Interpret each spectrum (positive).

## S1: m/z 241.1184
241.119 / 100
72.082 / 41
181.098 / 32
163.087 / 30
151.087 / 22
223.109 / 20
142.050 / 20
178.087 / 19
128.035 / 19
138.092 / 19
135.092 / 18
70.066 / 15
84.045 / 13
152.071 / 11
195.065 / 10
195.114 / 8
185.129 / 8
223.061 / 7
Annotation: Ion formula C11H17N2O4+; adduct and structure open. Observed at 7.3 min.
Peak formulas, by exact mass: 70.066: C4H8N+; 72.082: C4H10N+; 84.045: C4H6NO+; 128.035: C5H6NO3+; 135.092: C8H11N2+; 138.092: C8H12NO+; 142.050: C6H8NO3+ (C5H9NO lost); 151.087: C8H11N2O+ (C3H6O3 lost); 152.071: C8H10NO2+ (C3H7NO2 lost); 163.087: C9H11N2O+ (C2H6O3 lost); 178.087: C10H12NO2+ (CH5NO2 lost); 181.098: C9H13N2O2+ (C2H4O2 lost); 185.129: C9H17N2O2+ (C2O2 lost); 195.114: C10H15N2O2+ (CH2O2 lost); 223.109: C11H15N2O3+ (H2O lost); 241.119: precursor

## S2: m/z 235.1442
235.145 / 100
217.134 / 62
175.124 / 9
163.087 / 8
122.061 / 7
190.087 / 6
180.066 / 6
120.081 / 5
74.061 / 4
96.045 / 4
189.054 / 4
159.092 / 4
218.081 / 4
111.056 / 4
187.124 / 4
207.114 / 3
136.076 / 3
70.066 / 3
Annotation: Ion formula C13H19N2O2+; adduct and structure open. Observed at 7.3 min.
Peak formulas, by exact mass: 70.066: C4H8N+; 74.061: C3H8NO+; 96.045: C5H6NO+; 111.056: C5H7N2O+; 120.081: C8H10N+; 122.061: C7H8NO+; 136.076: C8H10NO+ (C5H9NO lost); 159.092: C10H11N2+ (C3H8O2 lost); 163.087: C9H11N2O+ (C4H8O lost); 175.124: C11H15N2+ (C2H4O2 lost); 187.124: C12H15N2+ (CH4O2 lost); 190.087: C11H12NO2+ (C2H7N lost); 207.114: C11H15N2O2+ (C2H4 lost); 217.134: C13H17N2O+ (H2O lost); 235.145: precursor

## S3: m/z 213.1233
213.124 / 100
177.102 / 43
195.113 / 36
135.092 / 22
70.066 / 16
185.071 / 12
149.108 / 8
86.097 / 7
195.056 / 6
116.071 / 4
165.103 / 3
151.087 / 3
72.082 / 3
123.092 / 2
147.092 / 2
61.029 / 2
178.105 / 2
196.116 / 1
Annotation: Ion formula C10H17N2O3+; adduct and structure open. Possibly formed in the source. Observed at 7.4 min.
Peak formulas, by exact mass: 70.066: C4H8N+; 72.082: C4H10N+; 86.097: C5H12N+; 116.071: C5H10NO2+ (C5H7NO lost); 123.092: C7H11N2+ (C3H6O3 lost); 135.092: C8H11N2+ (C2H6O3 lost); 147.092: C9H11N2+ (CH6O3 lost); 149.108: C9H13N2+ (CH2O2 + H2O lost); 151.087: C8H11N2O+ (C2H6O2 lost); 165.103: C9H13N2O+ (CH4O2 lost); 177.102: C10H13N2O+ (2 H2O lost); 195.113: C10H15N2O2+ (H2O lost); 213.124: precursor

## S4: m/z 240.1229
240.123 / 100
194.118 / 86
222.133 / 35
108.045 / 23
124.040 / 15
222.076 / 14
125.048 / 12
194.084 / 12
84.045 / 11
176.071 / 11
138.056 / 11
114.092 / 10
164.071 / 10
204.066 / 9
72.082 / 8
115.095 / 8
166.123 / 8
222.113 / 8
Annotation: Likely formula C12H17NO4 ([M+H]+, ion C12H18NO4+). Observed at 7.4 min.
Peak formulas, by exact mass: 72.082: C4H10N+; 84.045: C4H6NO+; 108.045: C6H6NO+; 114.092: C6H12NO+; 124.040: C6H6NO2+; 125.048: C6H7NO2+•; 138.056: C7H8NO2+; 164.071: C9H10NO2+ (C3H8O2 lost); 166.123: C10H16NO+ (C2H2O3 lost); 176.071: C10H10NO2+ (C2H8O2 lost); 194.118: C11H16NO2+ (CH2O2 lost); 222.113: C12H16NO3+ (H2O lost); 240.123: precursor

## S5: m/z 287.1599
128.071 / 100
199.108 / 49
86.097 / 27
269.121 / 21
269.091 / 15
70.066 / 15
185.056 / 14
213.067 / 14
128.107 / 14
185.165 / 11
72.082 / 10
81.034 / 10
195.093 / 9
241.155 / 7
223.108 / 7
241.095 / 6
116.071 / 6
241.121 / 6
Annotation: Likely formula C13H22N2O5 ([M+H]+, ion C13H23N2O5+). Likely class: Carboxylic acids and derivatives. Observed at 7.4 min.
Peak formulas, by exact mass: 70.066: C4H8N+; 72.082: C4H10N+; 81.034: C5H5O+; 86.097: C5H12N+; 116.071: C5H10NO2+; 128.071: C6H10NO2+; 128.107: C7H14NO+; 185.056: C7H9N2O4+; 185.165: C10H21N2O+; 199.108: C9H15N2O3+ (C4H8O2 lost); 223.108: C11H15N2O3+ (C2H8O2 lost); 241.155: C12H21N2O3+ (CH2O2 lost)

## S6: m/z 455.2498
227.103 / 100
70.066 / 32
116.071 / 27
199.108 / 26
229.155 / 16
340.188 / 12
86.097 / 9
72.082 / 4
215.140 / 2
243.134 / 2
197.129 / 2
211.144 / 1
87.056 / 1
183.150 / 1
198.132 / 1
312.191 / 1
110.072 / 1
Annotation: Likely formula C21H34N4O7 ([M+H]+, ion C21H35N4O7+). Observed at 7.4 min.
Peak formulas, by exact mass: 70.066: C4H8N+; 86.097: C5H12N+; 116.071: C5H10NO2+; 199.108: C9H15N2O3+; 227.103: C10H15N2O4+; 229.155: C11H21N2O3+; 340.188: C16H26N3O5+
Ranked candidates for C21H34N4O7 [M+H]+: CCC(C)C(NC(=O)C(CCC(=O)O)NC(=O)C1CCCN1)C(=O)N1CCCC1C(=O)O (in silico), p=7%; CC(C)CC(NC(=O)C(CCC(=O)O)NC(=O)C1CCCN1)C(=O)N1CCCC1C(=O)O (in silico), p=4%; not listed, p=89%

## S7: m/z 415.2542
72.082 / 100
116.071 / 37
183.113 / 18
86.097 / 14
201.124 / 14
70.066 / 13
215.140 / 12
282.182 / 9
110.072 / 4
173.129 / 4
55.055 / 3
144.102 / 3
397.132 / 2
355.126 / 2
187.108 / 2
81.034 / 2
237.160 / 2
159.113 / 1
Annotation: Likely formula C19H34N4O6 ([M+H]+, ion C19H35N4O6+). Observed at 7.4 min.
Peak formulas, by exact mass: 70.066: C4H8N+; 72.082: C4H10N+; 86.097: C5H12N+; 116.071: C5H10NO2+; 183.113: C9H15N2O2+; 201.124: C9H17N2O3+; 215.140: C10H19N2O3+; 282.182: C14H24N3O3+
Ranked candidates for C19H34N4O6 [M+H]+: CCC(C)C(N)C(=O)NC(CO)C(=O)NC(C(=O)N1CCCC1C(=O)O)C(C)C (in silico), p=16%; not listed, p=84%

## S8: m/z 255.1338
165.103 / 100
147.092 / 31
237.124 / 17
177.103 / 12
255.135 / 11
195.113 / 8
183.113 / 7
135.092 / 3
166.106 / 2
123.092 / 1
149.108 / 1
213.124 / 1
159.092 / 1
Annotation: Likely formula C12H18N2O4 ([M+H]+, ion C12H19N2O4+). Observed at 7.4 min.
Peak formulas, by exact mass: 147.092: C9H11N2+; 165.103: C9H13N2O+ (C3H6O3 lost); 177.103: C10H13N2O+ (C2H6O3 lost); 183.113: C9H15N2O2+ (C3H4O2 lost); 195.113: C10H15N2O2+ (C2H4O2 lost); 237.124: C12H17N2O3+ (H2O lost); 255.135: precursor

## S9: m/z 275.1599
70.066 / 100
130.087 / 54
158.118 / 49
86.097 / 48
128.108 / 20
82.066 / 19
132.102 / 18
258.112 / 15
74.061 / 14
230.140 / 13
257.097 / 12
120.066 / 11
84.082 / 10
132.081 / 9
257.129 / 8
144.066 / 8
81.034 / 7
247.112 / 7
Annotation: Likely formula C12H22N2O5 ([M+H]+, ion C12H23N2O5+). Likely class: Carboxylic acids and derivatives. Observed at 7.5 min.
Peak formulas, by exact mass: 70.066: C4H8N+; 74.061: C3H8NO+; 81.034: C5H5O+; 82.066: C5H8N+; 84.082: C5H10N+; 86.097: C5H12N+; 120.066: C4H10NO3+; 128.108: C7H14NO+; 130.087: C6H12NO2+; 132.081: C9H10N+; 132.102: C6H14NO2+; 144.066: C6H10NO3+; 158.118: C8H16NO2+; 230.140: C11H20NO4+ (CH3NO lost)

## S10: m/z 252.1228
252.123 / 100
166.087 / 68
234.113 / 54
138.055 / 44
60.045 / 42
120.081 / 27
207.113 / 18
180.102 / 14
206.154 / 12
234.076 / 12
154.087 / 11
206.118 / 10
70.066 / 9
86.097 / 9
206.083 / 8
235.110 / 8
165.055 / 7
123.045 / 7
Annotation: Ion formula C13H18NO4+; adduct and structure open. Likely class: Carboxylic acids and derivatives. Observed at 7.5 min.
Peak formulas, by exact mass: 60.045: C2H6NO+; 70.066: C4H8N+; 86.097: C5H12N+; 120.081: C8H10N+; 123.045: C7H7O2+; 138.055: C7H8NO2+; 154.087: C8H12NO2+ (C5H6O2 lost); 165.055: C9H9O3+ (C4H9NO lost); 166.087: C9H12NO2+ (C4H6O2 lost); 180.102: C10H14NO2+ (C3H4O2 lost); 206.083: C11H12NO3+ (C2H6O lost); 206.118: C12H16NO2+ (CH2O2 lost); 234.113: C13H16NO3+ (H2O lost); 252.123: precursor

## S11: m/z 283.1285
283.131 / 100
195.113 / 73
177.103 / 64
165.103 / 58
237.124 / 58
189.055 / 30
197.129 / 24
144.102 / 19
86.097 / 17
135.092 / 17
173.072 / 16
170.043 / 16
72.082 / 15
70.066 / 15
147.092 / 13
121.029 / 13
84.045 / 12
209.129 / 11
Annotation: Ion formula C13H19N2O5+; adduct and structure open. Observed at 7.5 min.
Peak formulas, by exact mass: 70.066: C4H8N+; 72.082: C4H10N+; 84.045: C4H6NO+; 86.097: C5H12N+; 121.029: C7H5O2+; 135.092: C8H11N2+; 144.102: C7H14NO2+; 147.092: C9H11N2+; 165.103: C9H13N2O+; 173.072: C10H9N2O+; 177.103: C10H13N2O+; 189.055: C11H9O3+ (C2H10N2O2 lost); 195.113: C10H15N2O2+ (C3H4O3 lost); 197.129: C10H17N2O2+ (C3H2O3 lost); 209.129: C11H17N2O2+ (C2H2O3 lost); 237.124: C12H17N2O3+ (CH2O2 lost); 283.131: precursor

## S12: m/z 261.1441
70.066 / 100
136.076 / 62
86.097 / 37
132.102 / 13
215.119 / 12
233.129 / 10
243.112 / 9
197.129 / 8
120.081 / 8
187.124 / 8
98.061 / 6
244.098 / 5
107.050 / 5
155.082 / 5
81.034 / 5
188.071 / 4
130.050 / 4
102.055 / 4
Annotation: Likely formula C11H20N2O5 ([M+H]+, ion C11H21N2O5+). Likely class: Carboxylic acids and derivatives. Observed at 7.5 min.
Peak formulas, by exact mass: 70.066: C4H8N+; 81.034: C5H5O+; 86.097: C5H12N+; 98.061: C5H8NO+; 107.050: C7H7O+; 120.081: C8H10N+; 132.102: C6H14NO2+; 136.076: C8H10NO+; 155.082: C7H11N2O2+; 197.129: C10H17N2O2+ (CH2O2 + H2O lost)

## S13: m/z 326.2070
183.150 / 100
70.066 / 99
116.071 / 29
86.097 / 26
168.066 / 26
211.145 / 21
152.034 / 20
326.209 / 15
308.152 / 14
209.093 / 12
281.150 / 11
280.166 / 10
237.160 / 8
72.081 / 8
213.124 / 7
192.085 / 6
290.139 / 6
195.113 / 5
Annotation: Likely formula C16H27N3O4 ([M+H]+, ion C16H28N3O4+). Observed at 7.5 min.
Peak formulas, by exact mass: 70.066: C4H8N+; 72.081: C4H10N+; 86.097: C5H12N+; 116.071: C5H10NO2+; 152.034: C7H6NO3+; 168.066: C8H10NO3+; 183.150: C10H19N2O+; 195.113: C10H15N2O2+; 209.093: C10H13N2O3+; 211.145: C11H19N2O2+; 213.124: C10H17N2O3+; 237.160: C13H21N2O2+ (C3H7NO2 lost); 280.166: C14H22N3O3+ (C2H6O lost); 281.150: C14H21N2O4+ (C2H7N lost); 326.209: precursor
Ranked candidates for C16H27N3O4 [M+H]+: Pro-Leu-Pro, CC(C)CC(NC(=O)C1CCCN1)C(=O)N1CCCC1C(=O)O, p=21%; Pro-Ile-Pro, CCC(C)C(NC(=O)C1CCCN1)C(=O)N1CCCC1C(=O)O, p=18%; not listed, p=61%

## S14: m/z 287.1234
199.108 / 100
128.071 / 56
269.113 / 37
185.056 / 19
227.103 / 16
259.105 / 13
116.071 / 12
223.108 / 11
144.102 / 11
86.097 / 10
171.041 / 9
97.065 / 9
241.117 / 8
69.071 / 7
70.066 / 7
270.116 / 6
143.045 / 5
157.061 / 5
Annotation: Likely formula C12H18N2O6 ([M+H]+, ion C12H19N2O6+). Observed at 7.5 min.
Peak formulas, by exact mass: 69.071: C5H9+; 70.066: C4H8N+; 86.097: C5H12N+; 97.065: C6H9O+; 116.071: C5H10NO2+; 128.071: C6H10NO2+; 143.045: C5H7N2O3+; 144.102: C7H14NO2+; 157.061: C6H9N2O3+; 171.041: C6H7N2O4+; 185.056: C7H9N2O4+; 199.108: C9H15N2O3+ (C3H4O3 lost); 223.108: C11H15N2O3+ (CH2O2 + H2O lost); 227.103: C10H15N2O4+ (C2H4O2 lost); 259.105: C11H17NO6+•; 269.113: C12H17N2O5+ (H2O lost)

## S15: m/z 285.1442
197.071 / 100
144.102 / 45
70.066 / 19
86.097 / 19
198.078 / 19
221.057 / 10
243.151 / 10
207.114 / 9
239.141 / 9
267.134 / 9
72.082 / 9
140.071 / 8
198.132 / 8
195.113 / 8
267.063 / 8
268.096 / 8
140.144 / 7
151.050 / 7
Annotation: Tentative composition C13H21N2O5+. Observed at 7.6 min.
Peak formulas, by exact mass: 70.066: C4H8N+; 72.082: C4H10N+; 86.097: C5H12N+; 140.071: C7H10NO2+; 140.144: C9H18N+; 144.102: C7H14NO2+; 151.050: C7H7N2O2+; 195.113: C10H15N2O2+ (C3H6O3 lost); 197.071: C12H9N2O+ (CH12O4 lost); 207.114: C11H15N2O2+ (C2H6O3 lost); 239.141: C12H19N2O3+ (CH2O2 lost); 267.134: C13H19N2O4+ (H2O lost)

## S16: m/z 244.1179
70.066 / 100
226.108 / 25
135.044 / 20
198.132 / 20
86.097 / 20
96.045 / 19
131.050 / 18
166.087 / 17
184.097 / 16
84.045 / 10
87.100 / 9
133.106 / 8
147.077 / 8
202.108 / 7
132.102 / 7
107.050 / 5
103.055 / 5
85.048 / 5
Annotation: Likely formula C11H17NO5 ([M+H]+, ion C11H18NO5+). Observed at 7.6 min.
Peak formulas, by exact mass: 70.066: C4H8N+; 84.045: C4H6NO+; 86.097: C5H12N+; 96.045: C5H6NO+; 103.055: C8H7+; 107.050: C7H7O+; 131.050: C9H7O+; 132.102: C6H14NO2+; 135.044: C8H7O2+; 166.087: C9H12NO2+ (C2H6O3 lost); 184.097: C9H14NO3+ (C2H4O2 lost); 202.108: C9H16NO4+ (C2H2O lost); 226.108: C11H16NO4+ (H2O lost)

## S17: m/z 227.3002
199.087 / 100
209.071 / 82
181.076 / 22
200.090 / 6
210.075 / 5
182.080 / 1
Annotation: Unassigned. Observed at 7.6 min.

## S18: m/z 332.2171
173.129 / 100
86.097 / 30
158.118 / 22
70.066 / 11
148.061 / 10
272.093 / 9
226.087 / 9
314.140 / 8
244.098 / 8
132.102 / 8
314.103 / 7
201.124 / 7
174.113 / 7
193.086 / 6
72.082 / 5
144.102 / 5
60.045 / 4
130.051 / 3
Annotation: Likely formula C15H29N3O5 ([M+H]+, ion C15H30N3O5+). Observed at 7.6 min.
Peak formulas, by exact mass: 60.045: C2H6NO+; 70.066: C4H8N+; 72.082: C4H10N+; 86.097: C5H12N+; 132.102: C6H14NO2+; 144.102: C7H14NO2+; 148.061: C5H10NO4+; 158.118: C8H16NO2+; 173.129: C8H17N2O2+; 174.113: C8H16NO3+; 201.124: C9H17N2O3+

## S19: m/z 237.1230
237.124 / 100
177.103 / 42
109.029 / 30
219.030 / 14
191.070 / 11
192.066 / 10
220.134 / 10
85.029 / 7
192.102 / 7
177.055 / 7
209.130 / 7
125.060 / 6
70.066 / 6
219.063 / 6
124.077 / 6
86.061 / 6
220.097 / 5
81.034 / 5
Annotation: Ion formula C12H17N2O3+; adduct and structure open. Observed at 7.6 min.
Peak formulas, by exact mass: 70.066: C4H8N+; 81.034: C5H5O+; 85.029: C4H5O2+; 86.061: C4H8NO+; 109.029: C6H5O2+; 124.077: C7H10NO+; 125.060: C7H9O2+; 177.055: C10H9O3+ (C2H8N2 lost); 177.103: C10H13N2O+ (C2H4O2 lost); 191.070: C11H11O3+ (CH6N2 lost); 192.066: C10H10NO3+ (C2H7N lost); 192.102: C11H14NO2+ (CH3NO lost); 209.130: C11H17N2O2+ (CO lost); 220.097: C12H14NO3+ (NH3 lost); 237.124: precursor

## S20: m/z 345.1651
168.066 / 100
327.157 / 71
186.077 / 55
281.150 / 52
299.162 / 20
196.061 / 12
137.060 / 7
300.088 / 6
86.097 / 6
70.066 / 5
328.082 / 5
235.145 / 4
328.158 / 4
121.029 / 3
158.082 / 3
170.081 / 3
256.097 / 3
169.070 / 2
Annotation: Likely formula C15H24N2O7 ([M+H]+, ion C15H25N2O7+). Likely class: Carboxylic acids and derivatives. Observed at 7.7 min.
Peak formulas, by exact mass: 70.066: C4H8N+; 86.097: C5H12N+; 137.060: C8H9O2+; 168.066: C8H10NO3+; 186.077: C8H12NO4+; 196.061: C9H10NO4+; 235.145: C13H19N2O2+; 281.150: C14H21N2O4+ (CH2O2 + H2O lost); 299.162: C14H23N2O5+ (CH2O2 lost); 327.157: C15H23N2O6+ (H2O lost)

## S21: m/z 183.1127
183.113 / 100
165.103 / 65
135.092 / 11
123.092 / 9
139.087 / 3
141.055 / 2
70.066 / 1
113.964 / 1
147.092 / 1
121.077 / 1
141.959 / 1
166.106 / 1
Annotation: Ion formula C9H15N2O2+; adduct and structure open. Observed at 7.7 min.
Peak formulas, by exact mass: 123.092: C7H11N2+ (C2H4O2 lost); 135.092: C8H11N2+ (CH4O2 lost); 139.087: C7H11N2O+ (C2H4O lost); 165.103: C9H13N2O+ (H2O lost); 183.113: precursor

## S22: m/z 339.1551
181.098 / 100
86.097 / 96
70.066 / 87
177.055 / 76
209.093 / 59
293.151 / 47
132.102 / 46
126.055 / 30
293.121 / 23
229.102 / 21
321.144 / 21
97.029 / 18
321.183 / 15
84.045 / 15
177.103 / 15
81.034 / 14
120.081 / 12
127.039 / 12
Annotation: Ion formula C16H23N2O6+; adduct and structure open. Observed at 7.7 min.
Peak formulas, by exact mass: 70.066: C4H8N+; 81.034: C5H5O+; 84.045: C4H6NO+; 86.097: C5H12N+; 97.029: C5H5O2+; 120.081: C8H10N+; 126.055: C6H8NO2+; 127.039: C6H7O3+; 132.102: C6H14NO2+; 177.055: C10H9O3+; 177.103: C10H13N2O+; 181.098: C9H13N2O2+; 209.093: C10H13N2O3+; 293.151: C15H21N2O4+ (CH2O2 lost)

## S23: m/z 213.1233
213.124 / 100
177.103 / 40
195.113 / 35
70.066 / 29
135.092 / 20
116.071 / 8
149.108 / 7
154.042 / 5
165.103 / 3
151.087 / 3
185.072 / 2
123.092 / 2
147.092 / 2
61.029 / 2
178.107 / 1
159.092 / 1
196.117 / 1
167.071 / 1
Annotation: Ion formula C10H17N2O3+; adduct and structure open. Possibly formed in the source. Observed at 7.7 min.
Peak formulas, by exact mass: 70.066: C4H8N+; 116.071: C5H10NO2+ (C5H7NO lost); 135.092: C8H11N2+ (C2H6O3 lost); 149.108: C9H13N2+ (CH2O2 + H2O lost); 151.087: C8H11N2O+ (C2H6O2 lost); 165.103: C9H13N2O+ (CH4O2 lost); 177.103: C10H13N2O+ (2 H2O lost); 195.113: C10H15N2O2+ (H2O lost); 213.124: precursor

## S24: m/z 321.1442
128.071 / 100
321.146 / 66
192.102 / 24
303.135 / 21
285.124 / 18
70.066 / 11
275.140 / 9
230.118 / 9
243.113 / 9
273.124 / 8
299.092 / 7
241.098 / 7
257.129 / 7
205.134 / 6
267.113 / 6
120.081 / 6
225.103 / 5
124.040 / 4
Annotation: Ion formula C16H21N2O5+; adduct and structure open. Observed at 7.8 min.
Peak formulas, by exact mass: 70.066: C4H8N+; 120.081: C8H10N+; 124.040: C6H6NO2+; 128.071: C6H10NO2+; 192.102: C11H14NO2+; 205.134: C12H17N2O+; 225.103: C14H13N2O+ (C2H8O4 lost); 230.118: C14H16NO2+ (C2H5NO3 lost); 241.098: C14H13N2O2+ (C2H8O3 lost); 243.113: C14H15N2O2+ (C2H6O3 lost); 257.129: C15H17N2O2+ (CH2O2 + H2O lost); 267.113: C16H15N2O2+ (3 H2O lost); 273.124: C15H17N2O3+ (CH4O2 lost); 275.140: C15H19N2O3+ (CH2O2 lost); 285.124: C16H17N2O3+ (2 H2O lost); 303.135: C16H19N2O4+ (H2O lost); 321.146: precursor

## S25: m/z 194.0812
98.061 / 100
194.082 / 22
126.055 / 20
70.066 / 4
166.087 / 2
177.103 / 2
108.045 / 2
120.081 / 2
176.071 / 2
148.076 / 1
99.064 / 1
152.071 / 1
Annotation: Tentative composition C10H12NO3+. Observed at 7.8 min.
Peak formulas, by exact mass: 98.061: C5H8NO+ (C5H4O2 lost); 126.055: C6H8NO2+ (C4H4O lost); 194.082: precursor

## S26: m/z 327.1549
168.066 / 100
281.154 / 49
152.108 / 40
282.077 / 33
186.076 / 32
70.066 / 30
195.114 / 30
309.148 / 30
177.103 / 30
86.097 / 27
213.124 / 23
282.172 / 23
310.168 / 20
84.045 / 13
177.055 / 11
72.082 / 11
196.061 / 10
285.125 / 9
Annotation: Ion formula C15H23N2O6+; adduct and structure open. Observed at 7.8 min.
Peak formulas, by exact mass: 70.066: C4H8N+; 72.082: C4H10N+; 84.045: C4H6NO+; 86.097: C5H12N+; 152.108: C9H14NO+; 168.066: C8H10NO3+; 177.055: C10H9O3+; 177.103: C10H13N2O+; 186.076: C8H12NO4+; 195.114: C10H15N2O2+; 196.061: C9H10NO4+; 213.124: C10H17N2O3+

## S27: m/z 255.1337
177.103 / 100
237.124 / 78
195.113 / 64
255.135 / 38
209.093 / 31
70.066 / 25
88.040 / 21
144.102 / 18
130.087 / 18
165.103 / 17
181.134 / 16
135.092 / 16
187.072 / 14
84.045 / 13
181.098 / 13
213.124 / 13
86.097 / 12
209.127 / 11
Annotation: Ion formula C12H19N2O4+; adduct and structure open. Observed at 7.8 min.
Peak formulas, by exact mass: 70.066: C4H8N+; 84.045: C4H6NO+; 86.097: C5H12N+; 88.040: C3H6NO2+; 130.087: C6H12NO2+; 135.092: C8H11N2+; 144.102: C7H14NO2+; 165.103: C9H13N2O+ (C3H6O3 lost); 177.103: C10H13N2O+ (C2H6O3 lost); 181.098: C9H13N2O2+ (C3H6O2 lost); 181.134: C10H17N2O+ (C2H2O3 lost); 187.072: C7H11N2O4+ (C5H8 lost); 195.113: C10H15N2O2+ (C2H4O2 lost); 209.093: C10H13N2O3+ (C2H6O lost); 213.124: C10H17N2O3+ (C2H2O lost); 237.124: C12H17N2O3+ (H2O lost); 255.135: precursor

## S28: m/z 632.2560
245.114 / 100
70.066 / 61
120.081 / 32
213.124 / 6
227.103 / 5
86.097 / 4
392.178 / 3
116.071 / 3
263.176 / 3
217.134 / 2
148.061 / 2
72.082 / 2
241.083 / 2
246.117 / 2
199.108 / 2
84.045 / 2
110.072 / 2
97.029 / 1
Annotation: Unknown. Observed at 7.8 min.

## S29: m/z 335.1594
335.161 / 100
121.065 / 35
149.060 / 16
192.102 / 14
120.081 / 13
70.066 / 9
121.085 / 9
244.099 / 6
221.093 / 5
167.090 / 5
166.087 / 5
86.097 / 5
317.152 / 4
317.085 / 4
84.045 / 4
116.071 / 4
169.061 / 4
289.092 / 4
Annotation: Likely formula C17H22N2O5 ([M+H]+, ion C17H23N2O5+). Observed at 7.8 min.
Peak formulas, by exact mass: 70.066: C4H8N+; 84.045: C4H6NO+; 86.097: C5H12N+; 116.071: C5H10NO2+; 120.081: C8H10N+; 121.065: C8H9O+; 149.060: C9H9O2+; 166.087: C9H12NO2+; 169.061: C7H9N2O3+; 192.102: C11H14NO2+; 221.093: C11H13N2O3+; 335.161: precursor

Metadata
Source given for the study: cereal vinegar sediment (food)
Mass spectrometer: Q Exactive HF-X
Preparation in this study: 100 mg sediment extracted with 80% methanol containing 2-chlorophenylalanine, bead grinding, ultrasonication, centrifugation, 0.22 um filtration. Vanquish UHPLC, HSS T3 column, Q Exactive HF-X, positive mode, DDA HCD.
Sample: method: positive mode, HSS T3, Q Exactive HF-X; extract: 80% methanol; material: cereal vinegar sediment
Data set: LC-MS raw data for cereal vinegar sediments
Keywords: cereal vinegar sediment, LC-MS
